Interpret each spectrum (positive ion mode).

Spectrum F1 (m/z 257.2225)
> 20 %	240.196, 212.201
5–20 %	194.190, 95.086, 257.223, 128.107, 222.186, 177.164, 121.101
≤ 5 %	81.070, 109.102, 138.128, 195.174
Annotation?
Ion C14H29N2O2+, likely [M+H]+ of C14H28N2O2; structure open. Elutes at 6.7 min.
Possible structures (probability): 0.44 tetradecanediamide, NC(=O)CCCCCCCCCCCCC(N)=O as [M+H]+; 0.07 13-cyanotridecanoic acid, N#CCCCCCCCCCCCCC(=O)O as [M+NH4]+; 0.49 something else
Peak assignments: 257.223: precursor; 240.196: C14H26NO2+; 222.186: C14H24NO+; 212.201: C13H26NO+; 194.190: C13H24N+; 177.164: C13H21+; 138.128: C9H16N+; 128.107: C7H14NO+; 121.101: C9H13+; 109.102: C8H13+; 95.086: C7H11+; 81.070: C6H9+

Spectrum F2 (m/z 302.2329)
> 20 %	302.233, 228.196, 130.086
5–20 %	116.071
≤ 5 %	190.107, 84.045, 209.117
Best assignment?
Composition C16H32NO4+; not identified further. Elutes at 6.4 min.
Peak assignments: 302.233: precursor; 228.196: C13H26NO2+; 190.107: C8H16NO4+; 130.086: C6H12NO2+; 116.071: C5H10NO2+; 84.045: C4H6NO+

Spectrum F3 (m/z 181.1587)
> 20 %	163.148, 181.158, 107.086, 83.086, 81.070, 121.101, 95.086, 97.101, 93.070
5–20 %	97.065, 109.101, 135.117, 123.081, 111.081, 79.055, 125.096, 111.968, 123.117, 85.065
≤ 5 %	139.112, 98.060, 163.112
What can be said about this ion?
Composition C12H21O+; not identified further. Elutes at 6.6 min.
Peak assignments: 181.158: precursor; 163.148: C12H19+; 139.112: C9H15O+; 135.117: C10H15+; 125.096: C8H13O+; 123.117: C9H15+; 123.081: C8H11O+; 121.101: C9H13+; 111.081: C7H11O+; 109.101: C8H13+; 107.086: C8H11+; 97.101: C7H13+; 97.065: C6H9O+; 95.086: C7H11+; 93.070: C7H9+; 85.065: C5H9O+; 83.086: C6H11+; 81.070: C6H9+; 79.055: C6H7+

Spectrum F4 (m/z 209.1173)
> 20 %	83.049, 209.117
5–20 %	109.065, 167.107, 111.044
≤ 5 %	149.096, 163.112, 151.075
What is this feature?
Composition C12H17O3+; not identified further. Elutes at 6.5 min.
Peak assignments: 209.117: precursor; 167.107: C10H15O2+; 149.096: C10H13O+; 111.044: C6H7O2+; 109.065: C7H9O+; 83.049: C5H7O+

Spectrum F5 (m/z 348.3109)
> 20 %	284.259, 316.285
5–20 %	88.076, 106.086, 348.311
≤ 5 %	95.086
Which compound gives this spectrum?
Composition C19H42NO4+; not identified further. Elutes at 6.8 min.
Peak assignments: 348.311: precursor; 316.285: C18H38NO3+; 284.259: C17H34NO2+; 106.086: C4H12NO2+; 88.076: C4H10NO+

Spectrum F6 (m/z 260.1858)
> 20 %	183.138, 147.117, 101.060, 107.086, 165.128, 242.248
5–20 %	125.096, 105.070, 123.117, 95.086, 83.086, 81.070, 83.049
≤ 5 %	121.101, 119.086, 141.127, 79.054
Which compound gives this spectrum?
Ion C13H26NO4+, likely [M+NH4]+ of C13H22O4; structure open. Elutes at 6.5 min.
Peak assignments: 183.138: C11H19O2+; 165.128: C11H17O+; 147.117: C11H15+; 125.096: C8H13O+; 123.117: C9H15+; 121.101: C9H13+; 119.086: C9H11+; 107.086: C8H11+; 105.070: C8H9+; 101.060: C5H9O2+; 95.086: C7H11+; 83.086: C6H11+; 83.049: C5H7O+; 81.070: C6H9+

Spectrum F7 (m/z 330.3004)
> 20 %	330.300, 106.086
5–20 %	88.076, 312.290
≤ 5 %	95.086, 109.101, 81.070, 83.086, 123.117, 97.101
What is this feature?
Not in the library, but it fragments like Thr-C15:0 (CCCCCCCCCCCCCCC(=O)NC(C(=O)O)C(C)O) offset by -13.9793 = +H2 -O. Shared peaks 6, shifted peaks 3. That gives C19H39NO3 ([M+H]+). Reads as a carbonyl reduced to CH2. The link is tentative. Elutes at 6.7 min.
Peak assignments: 330.300: precursor; 312.290: C19H38NO2+; 123.117: C9H15+; 109.101: C8H13+; 106.086: C4H12NO2+; 97.101: C7H13+; 95.086: C7H11+; 88.076: C4H10NO+; 83.086: C6H11+; 81.070: C6H9+

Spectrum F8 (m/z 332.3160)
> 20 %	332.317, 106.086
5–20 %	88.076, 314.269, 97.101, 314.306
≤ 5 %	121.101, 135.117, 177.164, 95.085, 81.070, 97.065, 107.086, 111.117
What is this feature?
Ion formula probably C19H42NO3+. Elutes at 6.6 min.
Peak assignments: 332.317: precursor; 314.306: C19H40NO2+; 177.164: C13H21+; 135.117: C10H15+; 121.101: C9H13+; 106.086: C4H12NO2+; 97.101: C7H13+; 95.085: C7H11+; 88.076: C4H10NO+

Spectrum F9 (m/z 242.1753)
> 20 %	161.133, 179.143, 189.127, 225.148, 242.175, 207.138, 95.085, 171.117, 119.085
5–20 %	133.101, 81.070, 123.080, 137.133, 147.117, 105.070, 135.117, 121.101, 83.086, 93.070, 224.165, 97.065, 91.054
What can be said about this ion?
Composition C13H24NO3+; not identified further. Elutes at 6.2 min.
Peak assignments: 242.175: precursor; 225.148: C13H21O3+; 224.165: C13H22NO2+; 207.138: C13H19O2+; 189.127: C13H17O+; 179.143: C12H19O+; 171.117: C13H15+; 161.133: C12H17+; 147.117: C11H15+; 137.133: C10H17+; 135.117: C10H15+; 133.101: C10H13+; 123.080: C8H11O+; 121.101: C9H13+; 119.085: C9H11+; 105.070: C8H9+; 97.065: C6H9O+; 95.085: C7H11+; 93.070: C7H9+; 91.054: C7H7+; 83.086: C6H11+; 81.070: C6H9+

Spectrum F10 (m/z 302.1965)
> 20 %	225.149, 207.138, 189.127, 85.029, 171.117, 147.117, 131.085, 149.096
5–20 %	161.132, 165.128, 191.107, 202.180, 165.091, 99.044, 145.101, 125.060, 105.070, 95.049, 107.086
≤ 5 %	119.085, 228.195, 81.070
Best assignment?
Composition C15H28NO5+; not identified further. Elutes at 6.9 min.
Peak assignments: 228.195: C13H26NO2+; 225.149: C13H21O3+; 207.138: C13H19O2+; 202.180: C11H24NO2+; 191.107: C12H15O2+; 189.127: C13H17O+; 171.117: C13H15+; 165.128: C11H17O+; 165.091: C10H13O2+; 161.132: C12H17+; 149.096: C10H13O+; 147.117: C11H15+; 145.101: C11H13+; 131.085: C10H11+; 125.060: C7H9O2+; 119.085: C9H11+; 107.086: C8H11+; 105.070: C8H9+; 99.044: C5H7O2+; 95.049: C6H7O+; 85.029: C4H5O2+; 81.070: C6H9+

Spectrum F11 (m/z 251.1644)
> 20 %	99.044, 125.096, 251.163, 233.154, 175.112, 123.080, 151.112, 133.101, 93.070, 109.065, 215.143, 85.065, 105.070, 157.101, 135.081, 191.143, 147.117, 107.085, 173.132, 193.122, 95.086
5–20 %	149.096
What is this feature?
Composition C15H23O3+; not identified further. Elutes at 6.7 min.
Peak assignments: 251.163: precursor; 233.154: C15H21O2+; 215.143: C15H19O+; 193.122: C12H17O2+; 191.143: C13H19O+; 175.112: C12H15O+; 173.132: C13H17+; 157.101: C12H13+; 151.112: C10H15O+; 149.096: C10H13O+; 147.117: C11H15+; 135.081: C9H11O+; 133.101: C10H13+; 125.096: C8H13O+; 123.080: C8H11O+; 109.065: C7H9O+; 107.085: C8H11+; 105.070: C8H9+; 99.044: C5H7O2+; 95.086: C7H11+; 93.070: C7H9+; 85.065: C5H9O+

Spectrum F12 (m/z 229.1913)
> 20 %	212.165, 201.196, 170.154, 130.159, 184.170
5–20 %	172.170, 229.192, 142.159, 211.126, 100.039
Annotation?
Ion C12H25N2O2+, likely [M+H]+ of C12H24N2O2; structure open. Elutes at 6.9 min.
Peak assignments: 229.192: precursor; 212.165: C12H22NO2+; 201.196: C11H25N2O+; 184.170: C11H22NO+; 172.170: C10H22NO+; 170.154: C10H20NO+; 142.159: C9H20N+; 130.159: C8H20N+; 100.039: C4H6NO2+

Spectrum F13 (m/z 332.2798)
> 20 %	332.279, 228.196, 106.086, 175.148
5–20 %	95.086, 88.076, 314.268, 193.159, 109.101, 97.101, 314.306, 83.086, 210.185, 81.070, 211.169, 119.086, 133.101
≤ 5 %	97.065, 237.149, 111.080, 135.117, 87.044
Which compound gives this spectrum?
Composition C18H38NO4+; not identified further. Elutes at 6.8 min.
Peak assignments: 332.279: precursor; 314.268: C18H36NO3+; 228.196: C13H26NO2+; 175.148: C13H19+; 135.117: C10H15+; 133.101: C10H13+; 119.086: C9H11+; 111.080: C7H11O+; 109.101: C8H13+; 97.101: C7H13+; 97.065: C6H9O+; 95.086: C7H11+; 87.044: C4H7O2+; 83.086: C6H11+; 81.070: C6H9+

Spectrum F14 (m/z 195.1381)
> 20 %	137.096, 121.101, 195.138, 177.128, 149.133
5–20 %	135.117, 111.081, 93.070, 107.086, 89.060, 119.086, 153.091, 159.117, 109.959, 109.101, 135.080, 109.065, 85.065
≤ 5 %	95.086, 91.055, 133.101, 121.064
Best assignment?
Composition C12H19O2+; not identified further. Elutes at 6.7 min.
Peak assignments: 195.138: precursor; 177.128: C12H17O+; 159.117: C12H15+; 153.091: C9H13O2+; 149.133: C11H17+; 137.096: C9H13O+; 135.117: C10H15+; 135.080: C9H11O+; 121.101: C9H13+; 119.086: C9H11+; 111.081: C7H11O+; 109.101: C8H13+; 109.065: C7H9O+; 107.086: C8H11+; 95.086: C7H11+; 93.070: C7H9+; 91.055: C7H7+; 85.065: C5H9O+

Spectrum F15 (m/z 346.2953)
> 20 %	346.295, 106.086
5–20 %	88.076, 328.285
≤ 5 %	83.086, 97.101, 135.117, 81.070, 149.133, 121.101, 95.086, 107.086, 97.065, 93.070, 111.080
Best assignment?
Composition C19H40NO4+; not identified further. Elutes at 6.6 min.
Peak assignments: 346.295: precursor; 328.285: C19H38NO3+; 149.133: C11H17+; 135.117: C10H15+; 121.101: C9H13+; 106.086: C4H12NO2+; 97.101: C7H13+; 88.076: C4H10NO+; 83.086: C6H11+; 81.070: C6H9+

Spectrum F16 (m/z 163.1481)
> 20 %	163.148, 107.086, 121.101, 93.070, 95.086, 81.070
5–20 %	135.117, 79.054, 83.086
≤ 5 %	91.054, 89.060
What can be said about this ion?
Composition C12H19+; not identified further. May be an in-source fragment. Elutes at 6.6 min.
Peak assignments: 163.148: precursor; 135.117: C10H15+; 121.101: C9H13+; 107.086: C8H11+; 95.086: C7H11+; 93.070: C7H9+; 91.054: C7H7+; 83.086: C6H11+; 81.070: C6H9+; 79.054: C6H7+

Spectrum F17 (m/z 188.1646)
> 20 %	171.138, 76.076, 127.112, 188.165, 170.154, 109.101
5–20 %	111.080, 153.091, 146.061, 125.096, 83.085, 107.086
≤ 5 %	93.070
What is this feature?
Composition C10H22NO2+; not identified further. Elutes at 6.4 min.
Peak assignments: 188.165: precursor; 171.138: C10H19O2+; 170.154: C10H20NO+; 127.112: C8H15O+; 125.096: C8H13O+; 111.080: C7H11O+; 109.101: C8H13+; 107.086: C8H11+; 83.085: C6H11+; 76.076: C3H10NO+

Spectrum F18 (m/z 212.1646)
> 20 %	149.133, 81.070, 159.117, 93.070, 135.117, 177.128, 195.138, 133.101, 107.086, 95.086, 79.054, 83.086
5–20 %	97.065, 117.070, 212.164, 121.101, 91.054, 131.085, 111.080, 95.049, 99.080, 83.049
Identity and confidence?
Composition C12H22NO2+; not identified further. Elutes at 6.7 min.
Peak assignments: 212.164: precursor; 195.138: C12H19O2+; 177.128: C12H17O+; 159.117: C12H15+; 149.133: C11H17+; 135.117: C10H15+; 133.101: C10H13+; 131.085: C10H11+; 121.101: C9H13+; 117.070: C9H9+; 111.080: C7H11O+; 107.086: C8H11+; 99.080: C6H11O+; 97.065: C6H9O+; 95.086: C7H11+; 95.049: C6H7O+; 93.070: C7H9+; 91.054: C7H7+; 83.086: C6H11+; 83.049: C5H7O+; 81.070: C6H9+; 79.054: C6H7+

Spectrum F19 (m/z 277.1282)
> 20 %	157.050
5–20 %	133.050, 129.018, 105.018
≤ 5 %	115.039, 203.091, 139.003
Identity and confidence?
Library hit: Triethyl citrate; C12H20O7; [M+H]+; CCOC(=O)CC(O)(CC(=O)OCC)C(=O)OCC. Elutes at 6.8 min.
Peak assignments: 203.091: C9H15O5+; 157.050: C7H9O4+; 133.050: C5H9O4+; 129.018: C5H5O4+; 115.039: C5H7O3+; 105.018: C3H5O4+

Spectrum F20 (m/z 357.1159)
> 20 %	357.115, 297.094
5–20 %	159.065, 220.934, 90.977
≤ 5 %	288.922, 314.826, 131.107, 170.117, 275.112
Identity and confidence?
Ion C14H22NaO9+, likely [M+Na]+ of C14H22O9; structure open. Elutes at 6.3 min.
Possible structures for C14H22O9 [M+Na]+ (probability): 0.43 [2-acetyloxy-3-(2,3-diacetyloxypropoxy)propyl] acetate, CC(=O)OCC(COCC(COC(C)=O)OC(C)=O)OC(C)=O; 0.13 CC(=O)OCC(COC(C)=O)OCC(COC(C)=O)OC(C)=O; 0.09 CC(=O)OCC(COC(C)=O)OC(COC(C)=O)COC(C)=O; 0.35 something else
Peak assignments: 357.115: precursor; 297.094: C12H18NaO7+; 159.065: C7H11O4+; 131.107: C7H15O2+

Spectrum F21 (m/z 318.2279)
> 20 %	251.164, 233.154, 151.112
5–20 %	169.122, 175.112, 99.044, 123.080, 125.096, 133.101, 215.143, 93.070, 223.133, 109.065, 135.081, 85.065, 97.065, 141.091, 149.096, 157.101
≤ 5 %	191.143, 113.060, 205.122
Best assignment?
Ion C16H32NO5+, likely [M+NH4]+ of C16H28O5; structure open. Elutes at 6.2 min.
Peak assignments: 251.164: C15H23O3+; 233.154: C15H21O2+; 223.133: C13H19O3+; 215.143: C15H19O+; 205.122: C13H17O2+; 191.143: C13H19O+; 169.122: C10H17O2+; 157.101: C12H13+; 151.112: C10H15O+; 149.096: C10H13O+; 141.091: C8H13O2+; 135.081: C9H11O+; 133.101: C10H13+; 125.096: C8H13O+; 123.080: C8H11O+; 113.060: C6H9O2+; 109.065: C7H9O+; 99.044: C5H7O2+; 97.065: C6H9O+; 93.070: C7H9+; 85.065: C5H9O+

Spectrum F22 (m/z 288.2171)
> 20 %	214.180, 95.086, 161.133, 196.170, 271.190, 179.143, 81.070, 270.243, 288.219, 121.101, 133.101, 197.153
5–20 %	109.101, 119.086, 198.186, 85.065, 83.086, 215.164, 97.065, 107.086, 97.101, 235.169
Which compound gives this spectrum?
Composition C15H30NO4+; not identified further. Elutes at 6.8 min.
Peak assignments: 288.219: precursor; 271.190: C15H27O4+; 235.169: C15H23O2+; 215.164: C12H23O3+; 214.180: C12H24NO2+; 198.186: C12H24NO+; 197.153: C12H21O2+; 196.170: C12H22NO+; 179.143: C12H19O+; 161.133: C12H17+; 133.101: C10H13+; 121.101: C9H13+; 119.086: C9H11+; 109.101: C8H13+; 107.086: C8H11+; 97.101: C7H13+; 97.065: C6H9O+; 95.086: C7H11+; 85.065: C5H9O+; 83.086: C6H11+; 81.070: C6H9+

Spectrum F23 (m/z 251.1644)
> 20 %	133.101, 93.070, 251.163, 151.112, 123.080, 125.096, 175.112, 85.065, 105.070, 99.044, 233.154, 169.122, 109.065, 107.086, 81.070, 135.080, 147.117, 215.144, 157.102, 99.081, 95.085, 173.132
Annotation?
Composition C15H23O3+; not identified further. May be an in-source fragment of F21. Elutes at 6.2 min.
Peak assignments: 251.163: precursor; 233.154: C15H21O2+; 215.144: C15H19O+; 175.112: C12H15O+; 173.132: C13H17+; 169.122: C10H17O2+; 157.102: C12H13+; 151.112: C10H15O+; 147.117: C11H15+; 135.080: C9H11O+; 133.101: C10H13+; 125.096: C8H13O+; 123.080: C8H11O+; 109.065: C7H9O+; 107.086: C8H11+; 105.070: C8H9+; 99.081: C6H11O+; 99.044: C5H7O2+; 95.085: C7H11+; 93.070: C7H9+; 85.065: C5H9O+; 81.070: C6H9+

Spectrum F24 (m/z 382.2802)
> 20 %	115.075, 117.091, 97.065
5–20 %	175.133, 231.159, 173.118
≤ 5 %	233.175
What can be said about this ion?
Ion C18H40NO7+, likely [M+NH4]+ of C18H36O7; structure open. Class: Organooxygen compounds. Elutes at 6.3 min.
Possible structures for C18H36O7 [M+NH4]+ (probability): 0.07 CC(O)COC(C)COC(C)COC(C)COC(C)COCC1CO1 (in silico); 0.04 CC(O)COC(C)COCC(C)OCC(C)OCC1COC(C)(C)O1; 0.03 CC(=O)COCC(C)OCC(C)OCC(C)OCC(C)OCC(C)O (in silico); 0.86 something else
Peak assignments: 175.133: C9H19O3+; 173.118: C9H17O3+; 117.091: C6H13O2+; 115.075: C6H11O2+; 97.065: C6H9O+

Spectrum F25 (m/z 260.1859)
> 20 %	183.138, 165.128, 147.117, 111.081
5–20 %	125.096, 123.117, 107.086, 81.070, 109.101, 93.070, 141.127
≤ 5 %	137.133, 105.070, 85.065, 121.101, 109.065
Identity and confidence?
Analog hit: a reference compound | CC(C)(O)C1CC=C(CCO)C(O)C1 | [M+NH4]+ | delta +42.0106 | +C2H2O. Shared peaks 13, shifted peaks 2. Ion C13H26NO4+, neutral C13H22O4. The scaffold is a hypothesis. Elutes at 6.8 min.
Peak assignments: 183.138: C11H19O2+; 165.128: C11H17O+; 147.117: C11H15+; 125.096: C8H13O+; 123.117: C9H15+; 121.101: C9H13+; 111.081: C7H11O+; 109.065: C7H9O+; 107.086: C8H11+; 105.070: C8H9+; 93.070: C7H9+; 81.070: C6H9+

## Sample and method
Source given for the study: Ocean Environmental Samples
Acquired on: Q Exactive
Sample metadata: method: Q Exactive LC-MS
Project: 220420 PlumesBlooms EnvMetabOrbi
